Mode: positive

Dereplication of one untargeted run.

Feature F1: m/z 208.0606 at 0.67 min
#1 116.049   43 "C8H6N+"
#2 134.061   94 "C8H8NO+"
#3 144.044   138 "C9H6NO+"
#4 162.055   1000 "C9H8NO2+"
#5 163.053   102
#6 164.061   51
#7 178.059   51
#8 183.927   35
#9 190.047   295
-> Ion C10H10NO4+, likely [M+H]+ of C10H9NO4; structure open. Confidence 0.97.
Candidates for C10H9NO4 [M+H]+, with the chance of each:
  2-(6-hydroxy-2-oxo-1,3-dihydroindol-3-yl)acetic acid, O=C(O)CC1C(=O)Nc2cc(O)ccc21, p=0.08
  2-(7-hydroxy-2-oxo-1,3-dihydroindol-3-yl)acetic acid, O=C(O)CC1C(=O)Nc2c(O)cccc21, p=0.07
  2-(5-hydroxy-2-oxo-1,3-dihydroindol-3-yl)acetic acid, O=C(O)CC1C(=O)Nc2ccc(O)cc21 (in silico), p=0.05
  something else, p=0.80

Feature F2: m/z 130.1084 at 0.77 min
#1 85.051   100
#2 88.086   107 "C3H10N3+"
#3 89.090   20
#4 97.007   17
#5 113.069   16
#6 130.109   1000 "C4H12N5+ (precursor)"
-> Ion C4H12N5+, likely [M+H]+ of C4H11N5; structure open. Likely class: Organonitrogen compounds. Confidence 0.92.

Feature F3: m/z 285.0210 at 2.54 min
#1 92.050   64 "C6H6N+"
#2 108.044   213 "C6H6NO+"
#3 156.011   1000 "C6H6NO2S+"
#4 157.015   80
#5 285.021   707 "C10H10ClN4O2S+ (precursor)"
-> Sulfachloropyridazine, Nc1ccc(S(=O)(=O)Nc2ccc(Cl)nn2)cc1; C10H9ClN4O2S, [M+H]+. No standard was run. Likely class: Benzene and substituted derivatives. Confidence 0.91.
Candidates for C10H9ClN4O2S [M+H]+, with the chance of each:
  Sulfachloropyridazine, Nc1ccc(S(=O)(=O)Nc2ccc(Cl)nn2)cc1, p=0.91
  Sulfaclozine, Nc1ccc(S(=O)(=O)Nc2cncc(Cl)n2)cc1, p=0.04
  something else, p=0.05

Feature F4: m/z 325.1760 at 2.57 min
#1 83.085   100 "C6H11+"
#2 126.091   1000 "C7H12NO+"
#3 127.095   85
#4 136.076   93 "C8H10NO+"
#5 137.060   46 "C8H9O2+"
#6 163.088   43
#7 164.070   57 "C9H10NO2+"
#8 165.055   110 "C9H9O3+"
#9 181.097   207 "C9H13N2O2+"
#10 182.081   232 "C9H12NO3+"
#11 183.068   68
#12 200.090   213 "C9H14NO4+"
#13 261.129   32
#14 308.146   96
#15 325.176   123 "C16H25N2O5+ (precursor)"
-> Tentative composition C16H25N2O5+. Confidence 0.58.

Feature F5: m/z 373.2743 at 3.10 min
#1 101.062   142
#2 119.084   116
#3 135.116   168 "C10H15+"
#4 157.102   116 "C12H13+"
#5 158.066   99
#6 159.117   194 "C12H15+"
#7 173.134   142
#8 189.122   113
#9 197.131   101 "C15H17+"
#10 202.129   99
#11 219.170   133
#12 233.162   99
#13 247.166   151
#14 338.268   122
#15 347.172   116
#16 355.261   1000 "C24H35O2+"
#17 356.262   452
#18 373.272   328 "C24H37O3+ (precursor)"
-> Composition C24H37O3+; not identified further. Likely class: Steroids and steroid derivatives. Confidence 0.99.
